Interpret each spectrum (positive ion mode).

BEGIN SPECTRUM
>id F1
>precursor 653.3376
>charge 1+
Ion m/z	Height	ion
83.0497	6	C5H7O+
89.0602	20	C4H9O2+
111.0443	18	C6H7O2+
127.0755	5	C7H11O2+
133.0859	8
137.0597	7	C8H9O2+
155.0702	100
156.0735	9
173.0808	37	C8H13O4+
217.1069	27	C10H17O5+
261.1330	11	C12H21O6+
389.1802	10	C18H29O9+
433.2064	8	C20H33O10+
477.2332	5	C22H37O11+
END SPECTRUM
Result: Composition C30H53O15+; not identified further. Elutes at 258 s.

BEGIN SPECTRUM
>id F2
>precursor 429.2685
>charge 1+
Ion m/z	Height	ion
87.0446	7	C4H7O2+
89.0602	96	C4H9O2+
90.0636	5
103.0758	100	C5H11O2+
104.0791	7
133.0860	51
134.0896	4
147.1015	26	C7H15O3+
155.0702	26
163.0276	4
177.1121	10	C8H17O4+
214.0856	9
236.0804	75
273.0639	6
END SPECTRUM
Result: Ion C19H41O10+, likely [M+H]+ of C19H40O10; structure open. Elutes at 259 s.
Chance of each structure for C19H40O10 [M+H]+: nonaethylene glycol monomethyl ether, COCCOCCOCCOCCOCCOCCOCCOCCOCCO: 0.23; not listed: 0.77

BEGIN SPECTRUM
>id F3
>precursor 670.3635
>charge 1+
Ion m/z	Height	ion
89.0602	24	C4H9O2+
111.0443	15	C6H7O2+
133.0859	11
137.0597	7	C8H9O2+
155.0702	100
156.0736	10
173.0808	48	C8H13O4+
217.1069	32	C10H17O5+
261.1331	15	C12H21O6+
389.1802	15	C18H29O9+
433.2065	13	C20H33O10+
477.2328	11	C22H37O11+
653.3375	19	C30H53O15+ (NH3 lost)
654.3412	8
END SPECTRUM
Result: Ion C30H56NO15+, likely [M+NH4]+ of C30H52O15; structure open. Elutes at 262 s.

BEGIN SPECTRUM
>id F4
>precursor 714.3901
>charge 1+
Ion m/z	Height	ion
89.0602	27	C4H9O2+
111.0443	17	C6H7O2+
133.0860	14
137.0597	8	C8H9O2+
155.0702	100
156.0735	10
173.0808	48	C8H13O4+
217.1069	33	C10H17O5+
261.1331	16	C12H21O6+
389.1802	14	C18H29O9+
433.2066	12	C20H33O10+
477.2325	11	C22H37O11+
697.3636	13	C32H57O16+ (NH3 lost)
714.3916	7	C32H60NO16+ precursor
END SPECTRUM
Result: Ion C32H60NO16+, likely [M+NH4]+ of C32H56O16; structure open. Elutes at 264 s.

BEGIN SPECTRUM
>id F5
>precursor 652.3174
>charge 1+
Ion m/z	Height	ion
101.0601	11	C5H9O2+
111.0443	56	C6H7O2+
129.0547	26	C6H9O3+
155.0702	100
173.0808	77	C8H13O4+
185.0807	38	C9H13O4+
217.1069	60	C10H17O5+
229.1068	19	C11H17O5+
401.1803	56	C19H29O9+
402.1837	14
433.2061	13
617.2800	49	C29H45O14+ (H2O + NH3 lost)
618.2836	20
635.2908	20	C29H47O15+ (NH3 lost)
END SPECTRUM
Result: Ion C29H50NO15+, likely [M+NH4]+ of C29H46O15; structure open. Elutes at 268 s.

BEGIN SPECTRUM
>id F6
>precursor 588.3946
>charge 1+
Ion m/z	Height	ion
87.0446	12	C4H7O2+
89.0602	83	C4H9O2+
90.0635	3
103.0757	100	C5H11O2+
104.0790	5
107.0706	5	C4H11O3+
133.0860	53
134.0894	3
147.1015	46	C7H15O3+
148.1049	4
177.1120	16	C8H17O4+
191.1277	3
219.0764	7
233.0918	5
END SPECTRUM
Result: Ion C27H58NO12+, likely [M+NH4]+ of C27H54O12; structure open. Elutes at 269 s.

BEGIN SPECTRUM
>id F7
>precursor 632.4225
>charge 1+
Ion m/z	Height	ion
87.0446	14	C4H7O2+
89.0602	79	C4H9O2+
90.0635	4
103.0758	100	C5H11O2+
104.0790	6
131.0704	3
133.0860	51
134.0894	3
147.1015	47	C7H15O3+
148.1048	4
177.1121	16	C8H17O4+
END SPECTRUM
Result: Composition C29H62NO13+; not identified further. Elutes at 269 s.

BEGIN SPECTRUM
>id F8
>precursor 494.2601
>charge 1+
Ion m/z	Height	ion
83.0497	5	C5H7O+
111.0443	18	C6H7O2+
127.0754	4
129.0548	6	C6H9O3+
155.0702	100
156.0735	9
173.0808	34	C8H13O4+
199.0964	8	C10H15O4+
217.1069	32	C10H17O5+
261.1330	11	C12H21O6+
389.1802	16	C18H29O9+
433.2067	40	C20H33O10+ (C2H7NO lost)
434.2097	11
477.2330	14	C22H37O11+ (NH3 lost)
END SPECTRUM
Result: Ion C22H40NO11+, likely [M+NH4]+ of C22H36O11; structure open. Likely class: Carboxylic acids and derivatives. Elutes at 269 s.

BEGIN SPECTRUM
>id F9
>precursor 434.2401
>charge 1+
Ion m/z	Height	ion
83.0497	7	C5H7O+
101.0601	8	C5H9O2+
111.0443	38	C6H7O2+
129.0547	15	C6H9O3+
155.0702	100
156.0735	13
173.0808	80	C8H13O4+
174.0841	9
217.1069	58	C10H17O5+
218.1103	8
228.0828	12
345.1541	23	C16H25O8+ (C4H11NO lost)
417.2116	95	C20H33O9+ (NH3 lost)
418.2150	26
END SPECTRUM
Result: Ion C20H36NO9+, likely [M+NH4]+ of C20H32O9; structure open. Elutes at 277 s.
Chance of each structure for C20H32O9 [M+NH4]+: O=C1CCCCC(=O)OCCOCCOC(=O)CCCCC(=O)OCCCCO1 (in silico): 0.15; not listed: 0.85

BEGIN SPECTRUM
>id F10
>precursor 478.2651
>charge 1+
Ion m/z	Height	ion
103.0757	12	C5H11O2+
111.0443	26	C6H7O2+
129.0547	14	C6H9O3+
155.0702	100
156.0738	11
173.0808	70	C8H13O4+
217.1069	21	C10H17O5+
261.1331	18	C12H21O6+
373.1856	13	C18H29O8+
389.1802	37	C18H29O9+ (C4H11NO lost)
390.1837	9
433.2065	16	C20H33O10+ (C2H7N lost)
461.2377	64	C22H37O10+ (NH3 lost)
462.2411	21
END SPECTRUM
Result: Ion C22H40NO10+, likely [M+NH4]+ of C22H36O10; structure open. Elutes at 282 s.

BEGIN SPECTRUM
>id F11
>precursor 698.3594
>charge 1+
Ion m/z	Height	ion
111.0444	31	C6H7O2+
115.0756	10	C6H11O2+
129.0547	12	C6H9O3+
143.0702	13	C7H11O3+
155.0702	100
156.0736	9
161.0807	14	C7H13O4+
173.0808	34	C8H13O4+
187.0964	42	C9H15O4+
217.1069	39	C10H17O5+
249.1330	10	C11H21O6+
261.1331	12	C12H21O6+
403.1960	11	C19H31O9+
433.2067	36	C20H33O10+
END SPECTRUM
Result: Ion C31H56NO16+, likely [M+NH4]+ of C31H52O16; structure open. Elutes at 283 s.

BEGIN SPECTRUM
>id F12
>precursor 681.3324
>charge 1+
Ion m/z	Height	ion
111.0443	29	C6H7O2+
115.0755	10	C6H11O2+
129.0547	13	C6H9O3+
143.0702	10	C7H11O3+
155.0702	100
156.0735	9
161.0808	14	C7H13O4+
173.0808	27	C8H13O4+
187.0964	41	C9H15O4+
217.1069	34	C10H17O5+
261.1330	10	C12H21O6+
403.1957	9
433.2065	28	C20H33O10+
434.2097	8
END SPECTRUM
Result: Ion C31H53O16+, likely [M+H]+ of C31H52O16; structure open. Elutes at 284 s.

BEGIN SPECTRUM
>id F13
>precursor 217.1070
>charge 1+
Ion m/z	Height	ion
83.0498	15	C5H7O+
83.0862	3
89.0602	11	C4H9O2+
101.0602	13	C5H9O2+
111.0444	50	C6H7O2+
112.0479	4
127.0754	5	C7H11O2+ (C3H6O3 lost)
129.0547	24	C6H9O3+ (C4H8O2 lost)
155.0703	100
156.0735	10
173.0809	85	C8H13O4+ (C2H4O lost)
174.0843	9
199.0963	11	C10H15O4+ (H2O lost)
217.1068	80	C10H17O5+ precursor
END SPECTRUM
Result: Composition C10H17O5+; not identified further. Possibly formed in the source. Elutes at 288 s.

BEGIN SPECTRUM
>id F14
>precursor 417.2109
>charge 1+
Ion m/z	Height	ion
83.0497	10	C5H7O+
101.0601	12	C5H9O2+
111.0444	39	C6H7O2+
129.0547	22	C6H9O3+
155.0702	100
156.0736	10
173.0809	80	C8H13O4+
174.0842	8
183.1016	6	C10H15O3+
217.1070	52	C10H17O5+
218.1102	6
227.1278	7	C12H19O4+
345.1541	17	C16H25O8+ (C4H8O lost)
417.2115	34	C20H33O9+ precursor
END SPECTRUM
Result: Composition C20H33O9+; not identified further. Possibly formed in the source. Elutes at 290 s.

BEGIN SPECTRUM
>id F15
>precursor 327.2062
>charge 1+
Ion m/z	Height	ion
123.0807	100	C8H11O+
124.0839	11
149.0710	46	C8H9N2O+
150.0748	4
271.1439	26	C16H19N2O2+ (C4H8 lost)
272.1471	6
327.2064	5	C20H27N2O2+ precursor
END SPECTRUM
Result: Ion C20H27N2O2+, likely [M+H]+ of C20H26N2O2; structure open. Elutes at 291 s.

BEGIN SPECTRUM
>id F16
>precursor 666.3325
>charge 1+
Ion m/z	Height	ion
83.0497	5	C5H7O+
111.0443	15	C6H7O2+
127.0755	3
155.0702	100
156.0735	9
173.0808	26	C8H13O4+
217.1069	33	C10H17O5+
218.1103	4
344.1301	9	C22H18NO3+
389.1802	5	C18H29O9+
433.2067	4
605.2805	4	C28H45O14+ (C2H7NO lost)
649.3060	36	C30H49O15+ (NH3 lost)
650.3096	16
END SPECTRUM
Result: Ion C30H52NO15+, likely [M+NH4]+ of C30H48O15; structure open. Elutes at 293 s.
Chance of each structure for C30H48O15 [M+NH4]+: O=C1CCCCC(=O)OCCOCCOC(=O)CCCCC(=O)OCCOCCOC(=O)CCCCC(=O)OCCOCCO1 (in silico): 0.21; not listed: 0.79

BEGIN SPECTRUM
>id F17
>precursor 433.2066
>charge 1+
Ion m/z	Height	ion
83.0497	6	C5H7O+
111.0443	15	C6H7O2+
127.0755	4	C7H11O2+
155.0702	100
156.0735	11
173.0808	22	C8H13O4+
217.1069	17	C10H17O5+
389.1803	8	C18H29O9+ (C2H4O lost)
433.2066	34	C20H33O10+ precursor
END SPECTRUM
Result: Composition C20H33O10+; not identified further. Elutes at 294 s.

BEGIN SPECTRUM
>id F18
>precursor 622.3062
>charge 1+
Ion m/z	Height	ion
83.0497	6	C5H7O+
111.0443	15	C6H7O2+
127.0754	3
129.0547	3
155.0702	100
156.0735	9
173.0808	43	C8H13O4+
174.0842	4
199.0965	4
217.1069	52	C10H17O5+
218.1103	6
389.1803	6	C18H29O9+
605.2802	57	C28H45O14+ (NH3 lost)
606.2834	22
END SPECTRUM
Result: Ion C28H48NO14+, likely [M+NH4]+ of C28H44O14; structure open. Likely class: Carboxylic acids and derivatives. Elutes at 298 s.

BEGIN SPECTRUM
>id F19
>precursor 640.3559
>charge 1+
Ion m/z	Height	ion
111.0443	16	C6H7O2+
129.0911	100	C7H13O2+
130.0944	8
155.0702	93
156.0735	9
173.0808	30	C8H13O4+
191.1276	8	C9H19O4+
217.1069	53	C10H17O5+
218.1104	6
261.1330	13	C12H21O6+
345.1904	14	C17H29O7+
389.1799	6
433.2067	45	C20H33O10+
434.2099	11
END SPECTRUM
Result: Ion C29H54NO14+, likely [M+NH4]+ of C29H50O14; structure open. Elutes at 306 s.

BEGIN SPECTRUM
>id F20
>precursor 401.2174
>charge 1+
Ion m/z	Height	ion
83.0505	10
101.0601	32	C5H9O2+
103.0758	7	C5H11O2+
111.0444	65	C6H7O2+
129.0547	77	C6H9O3+
147.0652	52	C6H11O4+
155.0703	47
183.1015	31	C10H15O3+
187.0993	11
201.1121	100	C10H17O4+
202.1156	11
255.1634	6
329.1591	5	C16H25O7+ (C4H8O lost)
401.2204	5	C20H33O8+ precursor
END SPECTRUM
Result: Composition C20H33O8+; not identified further. Elutes at 312 s.

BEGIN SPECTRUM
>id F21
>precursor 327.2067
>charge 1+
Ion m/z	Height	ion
123.0806	100	C8H11O+
124.0838	10
149.0709	42	C8H9N2O+
150.0746	4
271.1438	27	C16H19N2O2+ (C4H8 lost)
272.1470	6
END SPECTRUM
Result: Ion C20H27N2O2+, likely [M+H]+ of C20H26N2O2; structure open. Elutes at 317 s.

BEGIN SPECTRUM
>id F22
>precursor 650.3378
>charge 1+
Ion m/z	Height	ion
83.0497	7	C5H7O+
111.0443	28	C6H7O2+
129.0547	10	C6H9O3+
155.0702	100
156.0735	9
173.0808	66	C8H13O4+
217.1069	41	C10H17O5+
227.1275	7	C12H19O4+
245.1381	7
336.1326	8
389.1801	12
433.2066	6	C20H33O10+
633.3112	58	C30H49O14+ (NH3 lost)
634.3146	25
END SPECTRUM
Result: Ion C30H52NO14+, likely [M+NH4]+ of C30H48O14; structure open. Elutes at 320 s.

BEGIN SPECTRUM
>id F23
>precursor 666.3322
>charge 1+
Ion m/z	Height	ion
83.0497	4	C5H7O+
111.0443	13	C6H7O2+
155.0702	100
156.0735	9
173.0808	26	C8H13O4+
199.0964	3
217.1069	34	C10H17O5+
218.1101	4
389.1802	5	C18H29O9+
433.2061	4
605.2805	6	C28H45O14+ (C2H7NO lost)
649.3061	49	C30H49O15+ (NH3 lost)
650.3094	21
651.3128	4
END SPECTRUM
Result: Ion C30H52NO15+, likely [M+NH4]+ of C30H48O15; structure open. Elutes at 321 s.
Chance of each structure for C30H48O15 [M+NH4]+: O=C1CCCCC(=O)OCCOCCOC(=O)CCCCC(=O)OCCOCCOC(=O)CCCCC(=O)OCCOCCO1 (in silico): 0.21; not listed: 0.79

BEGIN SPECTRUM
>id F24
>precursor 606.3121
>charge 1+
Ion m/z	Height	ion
101.0601	9	C5H9O2+
111.0443	30	C6H7O2+
129.0547	16	C6H9O3+
155.0702	100
156.0735	10
173.0808	84	C8H13O4+
174.0842	9
201.1120	8	C10H17O4+
217.1069	47	C10H17O5+
227.1277	9	C12H19O4+
345.1539	9
389.1803	17	C18H29O9+
589.2851	55	C28H45O13+ (NH3 lost)
590.2885	23
END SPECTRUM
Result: Ion C28H48NO13+, likely [M+NH4]+ of C28H44O13; structure open. Elutes at 321 s.

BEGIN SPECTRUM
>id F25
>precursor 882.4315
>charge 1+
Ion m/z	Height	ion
83.0497	6	C5H7O+
111.0443	15	C6H7O2+
127.0754	4	C7H11O2+
155.0701	100
156.0734	9
173.0808	23	C8H13O4+
217.1069	24	C10H17O5+
389.1801	5
433.2065	8	C20H33O10+
452.1799	5
821.3788	3
865.4053	22
866.4086	12
END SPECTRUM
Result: Ion C40H68NO20+, likely [M+NH4]+ of C40H64O20; structure open. Elutes at 328 s.

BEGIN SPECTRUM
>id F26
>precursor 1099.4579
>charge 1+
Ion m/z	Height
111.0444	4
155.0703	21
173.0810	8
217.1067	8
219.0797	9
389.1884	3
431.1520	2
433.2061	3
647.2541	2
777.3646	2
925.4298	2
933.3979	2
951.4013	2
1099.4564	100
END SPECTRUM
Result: Not annotated. Elutes at 336 s.

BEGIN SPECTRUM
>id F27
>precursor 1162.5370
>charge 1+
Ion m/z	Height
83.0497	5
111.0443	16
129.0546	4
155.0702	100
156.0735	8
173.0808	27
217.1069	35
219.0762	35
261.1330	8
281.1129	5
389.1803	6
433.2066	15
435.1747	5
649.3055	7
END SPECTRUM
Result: Unassigned. Elutes at 338 s.

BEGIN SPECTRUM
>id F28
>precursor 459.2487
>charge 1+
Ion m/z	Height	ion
89.0602	7
107.0706	9	C4H11O3+
123.0806	100	C8H11O+
124.0839	9
155.0702	12
193.0607	16	C9H9N2O3+
219.0763	11	C11H11N2O3+
297.1231	47	C17H17N2O3+
298.1262	10
315.1335	7
341.1492	8
377.0891	5
397.2119	14	C23H29N2O4+ (C2H6O2 lost)
398.2153	4
END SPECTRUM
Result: Ion C25H35N2O6+, likely [M+H]+ of C25H34N2O6; structure open. Elutes at 339 s.

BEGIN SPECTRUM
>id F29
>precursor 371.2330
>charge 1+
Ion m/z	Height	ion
123.0806	98	C8H11O+
124.0839	10
149.0709	4
175.0865	36	C10H11N2O+
176.0901	4
177.0657	4	C9H9N2O2+
193.0971	100	C10H13N2O2+
194.1005	12
297.1595	6	C18H21N2O2+ (C4H10O lost)
315.1699	83
316.1732	21
371.2325	42	C22H31N2O3+ precursor
END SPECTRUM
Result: Ion C22H31N2O3+, likely [M+H]+ of C22H30N2O3; structure open. Elutes at 343 s.

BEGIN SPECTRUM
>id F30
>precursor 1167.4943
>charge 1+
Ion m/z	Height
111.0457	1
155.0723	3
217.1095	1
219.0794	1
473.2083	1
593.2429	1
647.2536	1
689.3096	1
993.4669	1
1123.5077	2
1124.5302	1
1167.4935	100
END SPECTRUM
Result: Unassigned. Elutes at 347 s.

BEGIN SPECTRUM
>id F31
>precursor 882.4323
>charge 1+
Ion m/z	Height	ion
83.0497	6	C5H7O+
103.0769	7
111.0457	14
127.0756	4	C7H11O2+
129.0550	4	C6H9O3+
155.0703	100
156.0736	7
173.0809	26	C8H13O4+
217.1069	26	C10H17O5+
389.1805	7	C18H29O9+
433.2068	9	C20H33O10+
821.3787	4
865.4049	20
866.4091	10
END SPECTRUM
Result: Ion C40H68NO20+, likely [M+NH4]+ of C40H64O20; structure open. Elutes at 357 s.

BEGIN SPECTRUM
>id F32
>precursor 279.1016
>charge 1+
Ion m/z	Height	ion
167.0854	49	C13H11+
168.0888	9
177.0696	5	C14H9+
178.0773	6
179.0853	9	C14H11+
195.0804	50	C14H11O+ (C4H4O2 lost)
196.0837	9
205.0619	5
223.0751	100	C15H11O2+ (C3H4O lost)
224.0784	20
233.0594	19	C16H9O2+ (C2H6O lost)
234.0628	4
251.0700	63	C16H11O3+ (C2H4 lost)
252.0733	13
END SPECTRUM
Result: Ion C18H15O3+, likely [M+H]+ of C18H14O3; structure open. Elutes at 368 s.
Chance of each structure for C18H14O3 [M+H]+: 2-ethoxy-3-phenylnaphthalene-1,4-dione, CCOC1=C(c2ccccc2)C(=O)c2ccccc2C1=O: 0.34; 2-ethoxy-6-phenylnaphthalene-1,4-dione, CCOC1=CC(=O)c2cc(-c3ccccc3)ccc2C1=O: 0.12; 2-(4-ethoxyphenyl)naphthalene-1,4-dione, CCOc1ccc(C2=CC(=O)c3ccccc3C2=O)cc1: 0.05; 2-ethoxy-5-phenylnaphthalene-1,4-dione, CCOC1=CC(=O)c2c(cccc2-c2ccccc2)C1=O: 0.03; not listed: 0.46

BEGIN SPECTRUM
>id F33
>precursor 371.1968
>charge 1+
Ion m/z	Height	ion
123.0806	100	C8H11O+
124.0839	10
175.0502	18	C9H7N2O2+
193.0607	58	C9H9N2O3+
194.0641	7
315.1335	7
END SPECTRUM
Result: Ion C21H27N2O4+, likely [M+H]+ of C21H26N2O4; structure open. Likely class: Benzene and substituted derivatives. Elutes at 381 s.

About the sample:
Sample origin: Homo sapiens
MS platform: Q Exactive
Preparation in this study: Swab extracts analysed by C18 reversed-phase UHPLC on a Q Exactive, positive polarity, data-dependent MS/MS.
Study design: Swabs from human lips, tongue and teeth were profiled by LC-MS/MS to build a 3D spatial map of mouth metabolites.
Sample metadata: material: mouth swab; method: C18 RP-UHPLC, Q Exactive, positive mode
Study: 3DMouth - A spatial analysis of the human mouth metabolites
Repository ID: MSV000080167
